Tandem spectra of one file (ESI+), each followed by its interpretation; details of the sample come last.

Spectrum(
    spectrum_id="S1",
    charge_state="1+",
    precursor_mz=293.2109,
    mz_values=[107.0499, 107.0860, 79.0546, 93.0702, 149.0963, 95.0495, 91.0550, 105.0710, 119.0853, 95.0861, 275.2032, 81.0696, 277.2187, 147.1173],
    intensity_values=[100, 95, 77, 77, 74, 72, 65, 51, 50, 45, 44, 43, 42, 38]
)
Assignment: Composition C18H29O3+; not identified further. Estimated probability 1.00. RT 516 s.
Peak formulas, by exact mass: 149.0963 C10H13O+ loss of C8H16O2; 147.1173 C11H15+ loss of C7H14O3; 119.0853 C9H11+ loss of C9H18O3; 107.0860 C8H11+ loss of C10H18O3; 107.0499 C7H7O+ loss of C11H22O2; 105.0710 C8H9+ loss of C10H20O3; 95.0861 C7H11+ loss of C11H18O3; 95.0495 C6H7O+ loss of C12H22O2; 93.0702 C7H9+; 91.0550 C7H7+; 81.0696 C6H9+; 79.0546 C6H7+

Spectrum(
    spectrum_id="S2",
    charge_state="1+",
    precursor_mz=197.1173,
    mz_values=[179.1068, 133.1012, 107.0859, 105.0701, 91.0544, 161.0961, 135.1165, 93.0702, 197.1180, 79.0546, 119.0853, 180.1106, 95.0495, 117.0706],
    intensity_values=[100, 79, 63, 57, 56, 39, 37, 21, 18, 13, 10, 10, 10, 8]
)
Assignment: Level 2: Loliolide | C11H16O3 | [M+H]+ | CC1(C)CC(O)CC2(C)OC(=O)C=C12 No standard was run, so an isomer is possible. RT 357 s.
Peak formulas, by exact mass: 197.1180 C11H17O3+ (precursor); 179.1068 C11H15O2+ loss of H2O; 161.0961 C11H13O+ loss of 2 H2O; 135.1165 C10H15+ loss of CH2O3; 133.1012 C10H13+ loss of CH2O2 + H2O; 119.0853 C9H11+ loss of C2H6O3; 117.0706 C9H9+ loss of C2H8O3; 107.0859 C8H11+ loss of C3H6O3; 105.0701 C8H9+ loss of C3H8O3; 95.0495 C6H7O+ loss of C5H10O2; 93.0702 C7H9+ loss of C4H8O3; 91.0544 C7H7+ loss of C4H10O3; 79.0546 C6H7+ loss of C5H10O3

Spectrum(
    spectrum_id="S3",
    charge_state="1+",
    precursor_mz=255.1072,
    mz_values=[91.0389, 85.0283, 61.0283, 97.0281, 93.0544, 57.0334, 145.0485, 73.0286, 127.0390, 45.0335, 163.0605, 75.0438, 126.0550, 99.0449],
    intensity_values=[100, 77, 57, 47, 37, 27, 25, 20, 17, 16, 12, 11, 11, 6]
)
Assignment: C9H19O8+; most likely C9H18O8 as [M+H]+. No structure assigned. Estimated probability 0.99. RT 45 s.
Peak formulas, by exact mass: 163.0605 C6H11O5+ loss of C3H8O3; 127.0390 C6H7O3+ loss of C3H12O5; 99.0449 C5H7O2+ loss of C4H12O6; 97.0281 C5H5O2+ loss of C4H14O6; 93.0544 C3H9O3+ loss of C6H10O5; 91.0389 C3H7O3+ loss of C6H12O5; 85.0283 C4H5O2+ loss of C5H14O6; 75.0438 C3H7O2+ loss of C6H12O6; 73.0286 C3H5O2+ loss of C6H14O6; 61.0283 C2H5O2+ loss of C7H14O6; 57.0334 C3H5O+ loss of C6H14O7; 45.0335 C2H5O+
Structure candidates for C9H18O8 [M+H]+, most likely first: OCC(O)COC1OC(CO)C(O)C(O)C1O, p=0.45; 2-(alpha-galactosyl)glycerol, OCC(CO)OC1OC(CO)C(O)C(O)C1O, p=0.22; OCC(CO)OC1(O)COC(CO)C(O)C1O, p=0.05; other, p=0.28

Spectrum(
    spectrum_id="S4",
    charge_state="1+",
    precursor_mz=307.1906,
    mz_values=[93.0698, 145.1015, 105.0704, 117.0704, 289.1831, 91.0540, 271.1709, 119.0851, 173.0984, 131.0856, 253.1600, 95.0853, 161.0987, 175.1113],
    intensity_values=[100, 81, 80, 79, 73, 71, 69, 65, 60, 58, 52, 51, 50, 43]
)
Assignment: Composition C18H27O4+; not identified further. Estimated probability 0.99. RT 470 s.
Peak formulas, by exact mass: 253.1600 C18H21O+ loss of 3 H2O; 175.1113 C12H15O+ loss of C6H12O3; 145.1015 C11H13+ loss of C7H14O4; 131.0856 C10H11+ loss of C8H16O4; 119.0851 C9H11+ loss of C9H16O4; 117.0704 C9H9+ loss of C9H18O4; 105.0704 C8H9+; 95.0853 C7H11+; 93.0698 C7H9+; 91.0540 C7H7+
Structure candidates for C18H26O4 [M+H]+, most likely first: CCC1=C(C=CC(O)CC=CCCCCC(=O)O)C(=O)CC1, p=0.05; CCC(O)C=CC1C=CC(=O)C1CC=CCCCCC(=O)O, p=0.04; CCC1C(=O)C=CC1C=CC(O)CC=CCCCCC(=O)O, p=0.03; other, p=0.88

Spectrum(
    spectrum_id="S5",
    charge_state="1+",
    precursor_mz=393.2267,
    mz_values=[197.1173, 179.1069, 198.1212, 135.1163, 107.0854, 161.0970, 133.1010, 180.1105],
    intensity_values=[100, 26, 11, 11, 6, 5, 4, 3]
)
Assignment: Composition C22H33O6+; not identified further. Estimated probability 1.00. RT 360 s.
Peak formulas, by exact mass: 197.1173 C11H17O3+ loss of C11H16O3; 179.1069 C11H15O2+; 161.0970 C11H13O+; 135.1163 C10H15+; 107.0854 C8H11+

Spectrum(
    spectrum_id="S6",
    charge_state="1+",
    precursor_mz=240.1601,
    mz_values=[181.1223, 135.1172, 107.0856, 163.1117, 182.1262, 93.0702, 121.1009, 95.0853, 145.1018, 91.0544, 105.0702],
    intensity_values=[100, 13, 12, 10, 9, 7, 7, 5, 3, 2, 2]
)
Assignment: Composition C13H22NO3+; not identified further. Estimated probability 0.96. RT 481 s.
Peak formulas, by exact mass: 181.1223 C11H17O2+ loss of C2H5NO; 163.1117 C11H15O+ loss of C2H7NO2; 135.1172 C10H15+ loss of C3H7NO3; 121.1009 C9H13+ loss of C4H9NO3; 107.0856 C8H11+ loss of C5H11NO3; 95.0853 C7H11+ loss of C6H11NO3; 93.0702 C7H9+ loss of C6H13NO3

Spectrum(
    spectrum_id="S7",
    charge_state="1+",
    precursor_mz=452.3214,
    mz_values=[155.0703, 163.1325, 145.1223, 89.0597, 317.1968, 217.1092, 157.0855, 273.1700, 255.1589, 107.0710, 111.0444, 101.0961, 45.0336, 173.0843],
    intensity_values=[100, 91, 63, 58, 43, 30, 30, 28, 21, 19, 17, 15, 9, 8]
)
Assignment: Composition C22H46NO8+; not identified further. Estimated probability 1.00. RT 578 s.
Peak formulas, by exact mass: 217.1092 C13H15NO2+•; 163.1325 C8H19O3+; 157.0855 C8H13O3+; 155.0703 C8H11O3+; 145.1223 C8H17O2+; 111.0444 C6H7O2+; 107.0710 C4H11O3+; 101.0961 C6H13O+; 89.0597 C4H9O2+; 45.0336 C2H5O+

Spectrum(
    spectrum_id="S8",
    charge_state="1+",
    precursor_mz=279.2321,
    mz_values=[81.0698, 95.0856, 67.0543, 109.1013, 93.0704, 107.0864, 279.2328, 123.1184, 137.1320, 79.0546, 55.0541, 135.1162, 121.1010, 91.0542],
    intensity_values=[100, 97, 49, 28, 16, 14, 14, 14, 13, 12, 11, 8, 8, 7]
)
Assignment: Composition C18H31O2+; not identified further. Class: Fatty Acyls. Estimated probability 1.00. RT 570 s.
Peak formulas, by exact mass: 279.2328 C18H31O2+ (precursor); 137.1320 C10H17+ loss of C8H14O2; 135.1162 C10H15+ loss of C8H16O2; 121.1010 C9H13+ loss of C9H18O2; 109.1013 C8H13+ loss of C10H18O2; 107.0864 C8H11+ loss of C10H20O2; 95.0856 C7H11+ loss of C11H20O2; 93.0704 C7H9+ loss of C11H22O2; 91.0542 C7H7+ loss of C11H24O2; 81.0698 C6H9+ loss of C12H22O2; 79.0546 C6H7+; 67.0543 C5H7+; 55.0541 C4H7+

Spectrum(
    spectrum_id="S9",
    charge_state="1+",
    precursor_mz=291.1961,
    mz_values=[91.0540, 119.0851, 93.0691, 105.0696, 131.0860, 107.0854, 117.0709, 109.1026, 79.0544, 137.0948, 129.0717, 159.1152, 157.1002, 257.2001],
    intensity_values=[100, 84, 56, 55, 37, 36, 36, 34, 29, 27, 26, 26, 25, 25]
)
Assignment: Composition C18H27O3+; not identified further. Estimated probability 0.99. RT 564 s.
Peak formulas, by exact mass: 131.0860 C10H11+ loss of C8H16O3; 119.0851 C9H11+ loss of C9H16O3; 117.0709 C9H9+ loss of C9H18O3; 107.0854 C8H11+ loss of C10H16O3; 105.0696 C8H9+ loss of C10H18O3; 93.0691 C7H9+ loss of C11H18O3; 91.0540 C7H7+; 79.0544 C6H7+

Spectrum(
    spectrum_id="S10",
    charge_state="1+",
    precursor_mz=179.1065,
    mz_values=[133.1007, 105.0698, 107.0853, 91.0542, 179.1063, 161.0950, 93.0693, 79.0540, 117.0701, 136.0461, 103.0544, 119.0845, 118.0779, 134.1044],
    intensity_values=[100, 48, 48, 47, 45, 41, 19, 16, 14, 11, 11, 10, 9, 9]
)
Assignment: Composition C11H15O2+; not identified further. Estimated probability 1.00. Possibly an in-source product of S5. RT 358 s.
Peak formulas, by exact mass: 179.1063 C11H15O2+ (precursor); 133.1007 C10H13+ loss of CH2O2; 117.0701 C9H9+ loss of C2H6O2; 107.0853 C8H11+ loss of C3H4O2; 105.0698 C8H9+ loss of C3H6O2; 103.0544 C8H7+ loss of C3H8O2; 93.0693 C7H9+ loss of C4H6O2; 91.0542 C7H7+ loss of C4H8O2; 79.0540 C6H7+ loss of C5H8O2

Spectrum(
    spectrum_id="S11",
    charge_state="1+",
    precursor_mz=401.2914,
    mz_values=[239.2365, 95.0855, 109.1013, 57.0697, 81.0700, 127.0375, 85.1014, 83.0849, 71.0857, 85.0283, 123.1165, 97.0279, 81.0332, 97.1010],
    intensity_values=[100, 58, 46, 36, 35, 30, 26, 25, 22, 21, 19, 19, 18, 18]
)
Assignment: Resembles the [M+H]+ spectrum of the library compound (CCCCCCCCCCCCCCCC(=O)OCC(O)c1oc(O)c(O)c1O, m/z 415.2690); the precursor differs by +H2 -O. (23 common, 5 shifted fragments) Likely C22H40O6, observed as [M+H]+. Treat the relationship as a lead only. RT 585 s.
Peak formulas, by exact mass: 239.2365 C16H31O+ loss of C6H10O5; 123.1165 C9H15+; 109.1013 C8H13+; 97.1010 C7H13+; 97.0279 C5H5O2+; 95.0855 C7H11+; 85.1014 C6H13+; 85.0283 C4H5O2+; 83.0849 C6H11+; 81.0700 C6H9+; 81.0332 C5H5O+; 71.0857 C5H11+; 57.0697 C4H9+

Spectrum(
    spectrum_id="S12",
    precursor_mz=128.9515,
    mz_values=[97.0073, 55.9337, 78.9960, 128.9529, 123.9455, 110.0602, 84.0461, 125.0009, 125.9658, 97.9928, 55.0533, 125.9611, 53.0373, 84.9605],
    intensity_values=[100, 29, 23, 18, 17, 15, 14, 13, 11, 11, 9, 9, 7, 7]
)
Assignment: Not annotated. RT 300 s.

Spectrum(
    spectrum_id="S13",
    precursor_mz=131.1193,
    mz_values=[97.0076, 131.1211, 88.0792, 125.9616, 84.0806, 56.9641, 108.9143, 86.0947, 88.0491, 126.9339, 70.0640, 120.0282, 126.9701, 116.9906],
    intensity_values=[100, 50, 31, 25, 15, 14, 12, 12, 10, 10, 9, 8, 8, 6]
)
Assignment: No confident match or formula. RT 309 s.

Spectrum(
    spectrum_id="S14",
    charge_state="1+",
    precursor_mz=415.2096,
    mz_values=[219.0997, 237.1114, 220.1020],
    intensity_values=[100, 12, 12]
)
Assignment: Composition C22H32NaO6+; not identified further. Class: Pyrans. Estimated probability 0.98. RT 381 s.
Peak formulas, by exact mass: 237.1114 C13H17O4+ loss of C9H15NaO2; 219.0997 C11H16NaO3+ loss of C11H16O3

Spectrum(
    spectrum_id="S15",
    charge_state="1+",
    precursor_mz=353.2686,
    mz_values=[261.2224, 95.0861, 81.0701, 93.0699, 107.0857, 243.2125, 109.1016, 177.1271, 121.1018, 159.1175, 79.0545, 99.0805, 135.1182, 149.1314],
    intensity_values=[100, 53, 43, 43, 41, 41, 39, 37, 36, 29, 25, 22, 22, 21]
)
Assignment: Composition C21H37O4+; not identified further. Estimated probability 1.00. RT 560 s.
Peak formulas, by exact mass: 261.2224 C18H29O+ loss of C3H8O3; 177.1271 C12H17O+ loss of C9H20O3; 159.1175 C12H15+ loss of C9H22O4; 121.1018 C9H13+; 109.1016 C8H13+; 107.0857 C8H11+; 99.0805 C6H11O+; 95.0861 C7H11+; 93.0699 C7H9+; 81.0701 C6H9+; 79.0545 C6H7+

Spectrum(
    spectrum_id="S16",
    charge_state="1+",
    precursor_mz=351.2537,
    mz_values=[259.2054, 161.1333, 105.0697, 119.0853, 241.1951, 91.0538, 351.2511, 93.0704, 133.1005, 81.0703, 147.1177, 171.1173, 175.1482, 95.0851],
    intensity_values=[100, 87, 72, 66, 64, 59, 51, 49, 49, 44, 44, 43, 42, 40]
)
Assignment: Level 3: related to MG 18:3, with -H2 (-2.0157 Da). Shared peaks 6, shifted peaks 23. Likely C21H34O4, observed as [M+H]+. The formula is firmer than the structure. RT 524 s.
Peak formulas, by exact mass: 351.2511 C21H35O4+ (precursor); 259.2054 C18H27O+ loss of C3H8O3; 241.1951 C18H25+ loss of C3H10O4; 175.1482 C13H19+ loss of C8H16O4; 171.1173 C13H15+ loss of C8H20O4; 161.1333 C12H17+ loss of C9H18O4; 147.1177 C11H15+; 133.1005 C10H13+; 119.0853 C9H11+; 105.0697 C8H9+; 95.0851 C7H11+; 93.0704 C7H9+; 91.0538 C7H7+; 81.0703 C6H9+

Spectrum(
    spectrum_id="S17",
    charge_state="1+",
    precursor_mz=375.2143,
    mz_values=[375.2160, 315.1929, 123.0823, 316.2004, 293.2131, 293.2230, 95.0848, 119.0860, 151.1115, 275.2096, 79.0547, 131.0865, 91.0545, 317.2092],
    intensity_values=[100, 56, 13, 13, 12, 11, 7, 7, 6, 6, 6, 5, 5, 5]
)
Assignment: C20H32NaO5+; most likely C20H32O5 as [M+Na]+. No structure assigned. Estimated probability 0.97. RT 567 s.
Peak formulas, by exact mass: 375.2160 C20H32NaO5+ (precursor); 317.2092 C18H30NaO3+ loss of C2H2O2; 316.2004 C18H29NaO3+•; 315.1929 C18H28NaO3+ loss of C2H4O2; 151.1115 C10H15O+; 131.0865 C10H11+; 119.0860 C9H11+; 95.0848 C7H11+; 91.0545 C7H7+; 79.0547 C6H7+

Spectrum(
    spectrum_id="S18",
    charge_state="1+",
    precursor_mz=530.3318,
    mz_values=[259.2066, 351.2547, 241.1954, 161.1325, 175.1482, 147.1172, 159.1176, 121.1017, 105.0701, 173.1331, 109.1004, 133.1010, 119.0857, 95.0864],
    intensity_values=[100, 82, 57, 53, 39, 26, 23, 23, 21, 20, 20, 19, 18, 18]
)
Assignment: C27H48NO9+; most likely C27H44O9 as [M+NH4]+. No structure assigned. Estimated probability 0.95. RT 546 s.
Peak formulas, by exact mass: 351.2547 C21H35O4+ loss of C6H13NO5; 259.2066 C18H27O+; 241.1954 C18H25+; 175.1482 C13H19+; 173.1331 C13H17+; 161.1325 C12H17+; 159.1176 C12H15+; 147.1172 C11H15+; 133.1010 C10H13+; 121.1017 C9H13+; 119.0857 C9H11+; 109.1004 C8H13+; 105.0701 C8H9+; 95.0864 C7H11+

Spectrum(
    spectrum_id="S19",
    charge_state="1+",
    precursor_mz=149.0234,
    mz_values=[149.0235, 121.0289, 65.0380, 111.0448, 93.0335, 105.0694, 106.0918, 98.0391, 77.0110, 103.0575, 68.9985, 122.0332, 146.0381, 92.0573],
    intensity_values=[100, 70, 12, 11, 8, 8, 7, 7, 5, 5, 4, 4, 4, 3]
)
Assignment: Composition C8H5O3+; not identified further. Estimated probability 0.99. RT 600 s.
Peak formulas, by exact mass: 149.0235 C8H5O3+ (precursor); 121.0289 C7H5O2+ loss of CO; 93.0335 C6H5O+ loss of C2O2; 65.0380 C5H5+ loss of C3O3

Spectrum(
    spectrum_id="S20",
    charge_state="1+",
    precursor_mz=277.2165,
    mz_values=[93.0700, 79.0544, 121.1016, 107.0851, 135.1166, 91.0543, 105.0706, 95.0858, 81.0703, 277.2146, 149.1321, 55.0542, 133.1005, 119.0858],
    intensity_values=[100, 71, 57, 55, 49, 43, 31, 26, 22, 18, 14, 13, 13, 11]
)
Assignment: Composition C18H29O2+; not identified further. Estimated probability 1.00. RT 556 s.
Peak formulas, by exact mass: 277.2146 C18H29O2+ (precursor); 149.1321 C11H17+ loss of C7H12O2; 135.1166 C10H15+ loss of C8H14O2; 133.1005 C10H13+ loss of C8H16O2; 121.1016 C9H13+ loss of C9H16O2; 119.0858 C9H11+ loss of C9H18O2; 107.0851 C8H11+ loss of C10H18O2; 105.0706 C8H9+ loss of C10H20O2; 95.0858 C7H11+ loss of C11H18O2; 93.0700 C7H9+ loss of C11H20O2; 91.0543 C7H7+ loss of C11H22O2; 81.0703 C6H9+ loss of C12H20O2; 79.0544 C6H7+ loss of C12H22O2; 55.0542 C4H7+

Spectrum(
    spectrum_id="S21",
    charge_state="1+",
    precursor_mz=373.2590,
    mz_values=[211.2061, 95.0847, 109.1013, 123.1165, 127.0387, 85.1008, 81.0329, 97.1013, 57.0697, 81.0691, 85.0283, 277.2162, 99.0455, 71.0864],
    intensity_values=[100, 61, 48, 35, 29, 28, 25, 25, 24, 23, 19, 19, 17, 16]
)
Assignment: Composition C20H37O6+; not identified further. Estimated probability 0.99. RT 553 s.
Peak formulas, by exact mass: 277.2162 C18H29O2+ loss of C2H8O4; 211.2061 C14H27O+ loss of C6H10O5; 127.0387 C6H7O3+; 123.1165 C9H15+; 109.1013 C8H13+; 97.1013 C7H13+; 95.0847 C7H11+; 85.1008 C6H13+; 85.0283 C4H5O2+; 81.0691 C6H9+; 81.0329 C5H5O+; 71.0864 C5H11+; 57.0697 C4H9+
Structure candidates for C20H38O7 [M+H-H2O]+, most likely first: CCCCCCCCCCCCCC(=O)OCC1OC(O)C(O)C(O)C1O, p=0.05; CCCCCCCCCCCCCC(=O)OCC(O)C(O)C(O)C(O)C=O, p=0.05; other, p=0.90

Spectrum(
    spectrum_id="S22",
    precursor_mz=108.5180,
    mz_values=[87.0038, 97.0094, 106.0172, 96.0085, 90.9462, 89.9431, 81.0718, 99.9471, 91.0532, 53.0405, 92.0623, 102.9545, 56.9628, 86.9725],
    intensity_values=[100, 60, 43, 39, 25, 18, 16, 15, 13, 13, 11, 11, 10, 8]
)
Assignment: Unknown. RT 542 s.

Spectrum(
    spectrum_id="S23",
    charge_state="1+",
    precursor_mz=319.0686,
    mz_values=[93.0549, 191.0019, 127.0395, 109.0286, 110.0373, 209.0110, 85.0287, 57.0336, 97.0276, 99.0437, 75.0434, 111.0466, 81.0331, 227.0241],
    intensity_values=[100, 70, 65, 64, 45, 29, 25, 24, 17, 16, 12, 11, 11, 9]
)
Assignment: C9H19O10S+; most likely C9H18O10S as [M+H]+. No structure assigned. Estimated probability 0.94. RT 49 s.
Peak formulas, by exact mass: 209.0110 C6H9O6S+ loss of C3H10O4; 191.0019 C6H7O5S+ loss of C3H12O5; 127.0395 C6H7O3+ loss of C3H12O7S; 110.0373 C6H6O2+•; 109.0286 C6H5O2+; 99.0437 C5H7O2+; 97.0276 C5H5O2+; 93.0549 C3H9O3+; 85.0287 C4H5O2+; 81.0331 C5H5O+; 75.0434 C3H7O2+; 57.0336 C3H5O+
Structure candidates for C9H18O10S [M+H]+, most likely first: O=S(=O)(O)CC1OC(OCC(O)CO)C(O)C(O)C1O, p=0.48; O=S(=O)(O)CC1OC(OC(CO)CO)C(O)C(O)C1O, p=0.12; other, p=0.40

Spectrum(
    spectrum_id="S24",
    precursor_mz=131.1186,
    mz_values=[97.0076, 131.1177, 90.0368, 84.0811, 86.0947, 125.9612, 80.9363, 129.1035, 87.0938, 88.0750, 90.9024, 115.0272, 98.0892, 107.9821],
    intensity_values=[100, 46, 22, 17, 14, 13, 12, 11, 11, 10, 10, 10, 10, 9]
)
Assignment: Unassigned. RT 142 s.

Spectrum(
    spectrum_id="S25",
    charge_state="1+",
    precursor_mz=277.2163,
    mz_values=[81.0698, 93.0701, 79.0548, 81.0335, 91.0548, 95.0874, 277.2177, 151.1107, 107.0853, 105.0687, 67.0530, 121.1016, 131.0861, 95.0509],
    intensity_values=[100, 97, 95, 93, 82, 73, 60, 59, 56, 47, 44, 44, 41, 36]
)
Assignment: Composition C18H29O2+; not identified further. Estimated probability 1.00. RT 586 s.
Peak formulas, by exact mass: 277.2177 C18H29O2+ (precursor); 131.0861 C10H11+ loss of C8H18O2; 121.1016 C9H13+ loss of C9H16O2; 107.0853 C8H11+ loss of C10H18O2; 93.0701 C7H9+ loss of C11H20O2; 91.0548 C7H7+ loss of C11H22O2; 81.0698 C6H9+ loss of C12H20O2; 81.0335 C5H5O+ loss of C13H24O; 79.0548 C6H7+ loss of C12H22O2

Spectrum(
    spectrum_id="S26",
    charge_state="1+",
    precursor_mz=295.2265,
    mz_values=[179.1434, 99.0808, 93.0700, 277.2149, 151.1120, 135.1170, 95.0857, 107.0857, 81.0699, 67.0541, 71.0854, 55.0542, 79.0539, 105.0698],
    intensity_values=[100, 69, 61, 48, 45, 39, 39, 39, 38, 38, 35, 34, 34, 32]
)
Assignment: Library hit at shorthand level: FA 18:3;O | C18H30O3 | [M+H]+. The places of the oxygens and of any double bond are not determined. RT 583 s.
Peak formulas, by exact mass: 179.1434 C12H19O+ loss of C6H12O2; 151.1120 C10H15O+ loss of C8H16O2; 135.1170 C10H15+ loss of C8H16O3; 107.0857 C8H11+ loss of C10H20O3; 105.0698 C8H9+ loss of C10H22O3; 99.0808 C6H11O+ loss of C12H20O2; 95.0857 C7H11+; 93.0700 C7H9+; 81.0699 C6H9+; 79.0539 C6H7+; 71.0854 C5H11+; 67.0541 C5H7+; 55.0542 C4H7+

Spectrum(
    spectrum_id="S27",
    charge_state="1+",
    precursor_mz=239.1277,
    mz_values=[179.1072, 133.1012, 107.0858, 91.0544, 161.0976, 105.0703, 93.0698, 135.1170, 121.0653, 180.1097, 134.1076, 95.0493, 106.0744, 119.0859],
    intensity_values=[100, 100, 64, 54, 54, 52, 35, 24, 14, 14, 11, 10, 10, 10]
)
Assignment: Level 3: related to the [M+H]+ ion of Loliolide, CC1(C)CC(O)CC2(C)OC(=O)C=C12, with +C2H2O (+42.0106 Da). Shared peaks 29, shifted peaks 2. Ion C13H19O4+, neutral C13H18O4. Suggests an acetyl group added. The link is tentative. RT 468 s.
Peak formulas, by exact mass: 179.1072 C11H15O2+ loss of C2H4O2; 135.1170 C10H15+ loss of C3H4O4; 133.1012 C10H13+ loss of C3H6O4; 121.0653 C8H9O+ loss of C5H10O3; 119.0859 C9H11+ loss of C4H8O4; 107.0858 C8H11+ loss of C5H8O4; 105.0703 C8H9+ loss of C5H10O4; 95.0493 C6H7O+ loss of C7H12O3; 93.0698 C7H9+ loss of C6H10O4; 91.0544 C7H7+ loss of C6H12O4

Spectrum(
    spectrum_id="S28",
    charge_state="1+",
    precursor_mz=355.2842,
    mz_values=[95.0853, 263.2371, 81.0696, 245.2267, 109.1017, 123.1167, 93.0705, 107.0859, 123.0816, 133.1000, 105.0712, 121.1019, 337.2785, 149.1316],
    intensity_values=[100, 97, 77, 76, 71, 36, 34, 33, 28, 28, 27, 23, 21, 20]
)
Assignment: Composition C21H39O4+; not identified further. Estimated probability 1.00. RT 574 s.
Peak formulas, by exact mass: 263.2371 C18H31O+ loss of C3H8O3; 245.2267 C18H29+ loss of C3H10O4; 123.1167 C9H15+; 123.0816 C8H11O+; 121.1019 C9H13+; 109.1017 C8H13+; 107.0859 C8H11+; 95.0853 C7H11+; 93.0705 C7H9+; 81.0696 C6H9+

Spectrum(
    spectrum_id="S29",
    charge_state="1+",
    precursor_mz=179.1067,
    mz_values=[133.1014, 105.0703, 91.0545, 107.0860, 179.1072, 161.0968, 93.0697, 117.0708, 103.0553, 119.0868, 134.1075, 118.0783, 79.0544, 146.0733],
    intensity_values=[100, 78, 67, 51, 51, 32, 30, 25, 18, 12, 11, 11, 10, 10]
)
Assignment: Composition C11H15O2+; not identified further. Estimated probability 1.00. RT 379 s.
Peak formulas, by exact mass: 179.1072 C11H15O2+ (precursor); 161.0968 C11H13O+ loss of H2O; 146.0733 C10H10O+•; 133.1014 C10H13+ loss of CH2O2; 118.0783 C9H10+•; 117.0708 C9H9+ loss of C2H6O2; 107.0860 C8H11+ loss of C3H4O2; 105.0703 C8H9+ loss of C3H6O2; 103.0553 C8H7+ loss of C3H8O2; 93.0697 C7H9+ loss of C4H6O2; 91.0545 C7H7+ loss of C4H8O2; 79.0544 C6H7+ loss of C5H8O2

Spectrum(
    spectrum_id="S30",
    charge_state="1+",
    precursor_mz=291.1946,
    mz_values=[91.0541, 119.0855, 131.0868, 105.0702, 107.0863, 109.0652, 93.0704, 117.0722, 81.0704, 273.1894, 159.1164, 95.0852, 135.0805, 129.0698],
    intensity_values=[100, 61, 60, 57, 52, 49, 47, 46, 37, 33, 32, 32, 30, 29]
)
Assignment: Composition C18H27O3+; not identified further. Estimated probability 1.00. RT 491 s.
Peak formulas, by exact mass: 159.1164 C12H15+ loss of C6H12O3; 135.0805 C9H11O+ loss of C9H16O2; 129.0698 C10H9+ loss of C8H18O3; 119.0855 C9H11+ loss of C9H16O3; 109.0652 C7H9O+ loss of C11H18O2; 107.0863 C8H11+ loss of C10H16O3; 105.0702 C8H9+ loss of C10H18O3; 95.0852 C7H11+ loss of C11H16O3; 93.0704 C7H9+ loss of C11H18O3; 91.0541 C7H7+; 81.0704 C6H9+
Structure candidates for C18H26O3 [M+H]+, most likely first: CCC=CC=C1C(=O)C=CC1CCCCCCCC(=O)O, p=0.22; other, p=0.78

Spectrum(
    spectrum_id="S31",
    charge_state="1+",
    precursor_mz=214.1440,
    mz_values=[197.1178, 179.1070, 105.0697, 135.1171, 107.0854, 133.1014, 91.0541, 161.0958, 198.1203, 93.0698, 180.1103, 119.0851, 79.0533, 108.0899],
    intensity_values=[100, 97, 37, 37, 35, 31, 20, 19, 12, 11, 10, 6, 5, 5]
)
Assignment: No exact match. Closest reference: Homoanatoxin-a, CCC(=O)C1=CCCC2CCC1N2 ([M+H]+ 180.1383), shifted by +34.0055 (+H2O2). (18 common, 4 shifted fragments) Likely C11H19NO3, observed as [M+H]+. Treat the relationship as a lead only. RT 363 s.
Peak formulas, by exact mass: 197.1178 C11H17O3+ loss of NH3; 179.1070 C11H15O2+ loss of H2O + NH3; 135.1171 C10H15+ loss of CH5NO3; 119.0851 C9H11+ loss of C2H9NO3; 107.0854 C8H11+ loss of C3H9NO3; 105.0697 C8H9+ loss of C3H11NO3; 93.0698 C7H9+ loss of C4H11NO3; 91.0541 C7H7+ loss of C4H13NO3

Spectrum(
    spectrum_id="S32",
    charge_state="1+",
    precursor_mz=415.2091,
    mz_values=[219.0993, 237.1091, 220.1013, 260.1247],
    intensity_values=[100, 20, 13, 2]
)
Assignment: Composition C22H32NaO6+; not identified further. Estimated probability 0.98. RT 360 s.
Peak formulas, by exact mass: 237.1091 C11H18NaO4+ loss of C11H14O2; 219.0993 C11H16NaO3+ loss of C11H16O3

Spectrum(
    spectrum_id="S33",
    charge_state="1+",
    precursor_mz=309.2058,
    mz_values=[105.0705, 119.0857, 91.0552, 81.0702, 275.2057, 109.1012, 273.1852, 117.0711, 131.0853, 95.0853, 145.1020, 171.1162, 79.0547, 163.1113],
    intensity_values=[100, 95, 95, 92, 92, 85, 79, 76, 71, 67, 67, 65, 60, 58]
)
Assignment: Composition C18H29O4+; not identified further. Estimated probability 1.00. RT 455 s.
Peak formulas, by exact mass: 273.1852 C18H25O2+ loss of 2 H2O; 163.1113 C11H15O+ loss of C7H14O3; 145.1020 C11H13+ loss of C7H16O4; 131.0853 C10H11+ loss of C8H18O4; 119.0857 C9H11+ loss of C9H18O4; 109.1012 C8H13+; 105.0705 C8H9+; 95.0853 C7H11+; 91.0552 C7H7+; 81.0702 C6H9+; 79.0547 C6H7+

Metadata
Source: Dictyotales
MS platform: UHPLC-ESI-MS qTof
Preparation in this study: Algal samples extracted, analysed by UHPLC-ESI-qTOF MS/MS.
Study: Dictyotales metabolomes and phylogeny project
Keywords: Dictyotales, Biogeography, Chemotaxonomy, Phylogeny
MassIVE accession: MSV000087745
